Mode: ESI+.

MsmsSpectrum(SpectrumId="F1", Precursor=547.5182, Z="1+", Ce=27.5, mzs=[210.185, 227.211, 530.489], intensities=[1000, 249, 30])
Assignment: Precursor ion composition C35H67N2O2+; no structure assigned. RT = 12.5 min

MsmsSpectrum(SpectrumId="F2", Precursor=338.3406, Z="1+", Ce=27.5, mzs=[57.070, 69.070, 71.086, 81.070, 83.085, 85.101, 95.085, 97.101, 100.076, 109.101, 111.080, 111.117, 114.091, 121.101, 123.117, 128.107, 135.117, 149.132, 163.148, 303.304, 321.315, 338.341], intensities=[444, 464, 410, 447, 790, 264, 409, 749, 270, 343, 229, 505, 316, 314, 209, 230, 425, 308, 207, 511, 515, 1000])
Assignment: The ion is C22H44NO+. Likely class: Fatty Acyls. Possibly formed in the source. Estimated probability 1.00. RT = 12.5 min

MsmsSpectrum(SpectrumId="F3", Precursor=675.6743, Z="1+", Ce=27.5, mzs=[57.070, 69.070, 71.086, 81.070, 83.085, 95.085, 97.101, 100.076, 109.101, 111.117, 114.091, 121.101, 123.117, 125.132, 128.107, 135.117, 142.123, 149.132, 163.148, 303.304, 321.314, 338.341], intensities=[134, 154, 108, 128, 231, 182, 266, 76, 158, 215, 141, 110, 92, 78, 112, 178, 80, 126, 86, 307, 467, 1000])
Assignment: The ion is C44H87N2O2+. Estimated probability 0.99. RT = 12.6 min

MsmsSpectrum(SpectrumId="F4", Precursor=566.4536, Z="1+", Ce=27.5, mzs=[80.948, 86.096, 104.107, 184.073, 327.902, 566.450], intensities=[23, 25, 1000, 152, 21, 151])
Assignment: The ion is C30H65NO6P+. Estimated probability 0.99. RT = 12.6 min

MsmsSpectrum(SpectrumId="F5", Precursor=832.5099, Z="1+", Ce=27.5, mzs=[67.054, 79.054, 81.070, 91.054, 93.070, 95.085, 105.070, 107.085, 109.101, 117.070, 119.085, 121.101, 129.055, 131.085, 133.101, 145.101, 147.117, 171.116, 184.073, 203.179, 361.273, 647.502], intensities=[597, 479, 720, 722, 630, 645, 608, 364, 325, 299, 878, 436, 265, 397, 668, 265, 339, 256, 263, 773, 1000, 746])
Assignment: Lipid: PS 40:8 (C46H74NO10P, [M+H]+). RT = 12.6 min

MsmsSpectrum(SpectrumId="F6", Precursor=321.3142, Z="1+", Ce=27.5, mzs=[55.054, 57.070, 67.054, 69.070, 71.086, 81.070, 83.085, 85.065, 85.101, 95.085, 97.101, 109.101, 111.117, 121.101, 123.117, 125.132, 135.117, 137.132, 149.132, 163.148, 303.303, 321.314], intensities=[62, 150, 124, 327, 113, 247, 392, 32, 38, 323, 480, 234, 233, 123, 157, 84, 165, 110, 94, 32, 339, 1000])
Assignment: The ion is C22H41O+. Possibly formed in the source. Estimated probability 1.00. RT = 12.6 min

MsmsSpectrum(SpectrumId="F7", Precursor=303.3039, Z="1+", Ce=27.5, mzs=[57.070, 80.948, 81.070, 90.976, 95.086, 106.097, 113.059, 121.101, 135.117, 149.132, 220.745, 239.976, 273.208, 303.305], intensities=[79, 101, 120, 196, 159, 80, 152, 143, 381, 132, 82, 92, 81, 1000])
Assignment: The ion is C22H39+. Possibly formed in the source. Estimated probability 0.97. RT = 12.6 min

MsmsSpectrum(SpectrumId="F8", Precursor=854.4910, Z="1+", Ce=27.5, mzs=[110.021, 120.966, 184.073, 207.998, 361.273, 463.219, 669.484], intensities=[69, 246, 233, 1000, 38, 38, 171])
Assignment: C46H74NNaO10P+; most likely C46H74NO10P as [M+Na]+. No structure assigned. Estimated probability 0.99. RT = 12.6 min

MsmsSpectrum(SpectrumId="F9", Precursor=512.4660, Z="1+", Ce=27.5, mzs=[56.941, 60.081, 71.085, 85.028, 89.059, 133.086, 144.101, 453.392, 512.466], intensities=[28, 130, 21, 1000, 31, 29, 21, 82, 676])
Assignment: Fragments are those of a acylcarnitine. Mass fits CAR 24:0, C31H61NO4, as [M+H]+. RT = 12.7 min

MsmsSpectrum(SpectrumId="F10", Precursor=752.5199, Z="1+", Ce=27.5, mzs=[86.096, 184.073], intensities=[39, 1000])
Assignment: The ion is C42H75NO8P+. Estimated probability 0.98. RT = 12.7 min

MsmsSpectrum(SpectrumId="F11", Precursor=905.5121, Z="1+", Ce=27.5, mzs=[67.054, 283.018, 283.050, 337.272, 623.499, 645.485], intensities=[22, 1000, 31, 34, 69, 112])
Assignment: Lipid PI 38:6 (C47H79O13P, [M+Na]+); chains and positions are not fixed. Estimated probability 0.96. RT = 12.7 min

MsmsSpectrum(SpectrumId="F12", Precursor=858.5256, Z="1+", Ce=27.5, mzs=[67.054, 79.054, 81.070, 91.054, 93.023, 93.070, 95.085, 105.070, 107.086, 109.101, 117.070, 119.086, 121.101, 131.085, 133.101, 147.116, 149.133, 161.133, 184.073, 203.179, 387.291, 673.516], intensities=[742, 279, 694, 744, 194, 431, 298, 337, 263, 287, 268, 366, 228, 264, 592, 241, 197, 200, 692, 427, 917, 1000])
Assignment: Fragments are those of a phosphatidylserine. Mass fits PS 42:9, C48H76NO10P, as [M+H]+. RT = 12.7 min

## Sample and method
MS platform: Thermo Q Exactive Orbitrap
Run details: method: positive mode; run type: pooled QC; sample source: Heart; chromatography: Reversed phase; Imtakt Cadenza CD-C18 (150 x 2.1mm, 3um); material: Heart
Dataset: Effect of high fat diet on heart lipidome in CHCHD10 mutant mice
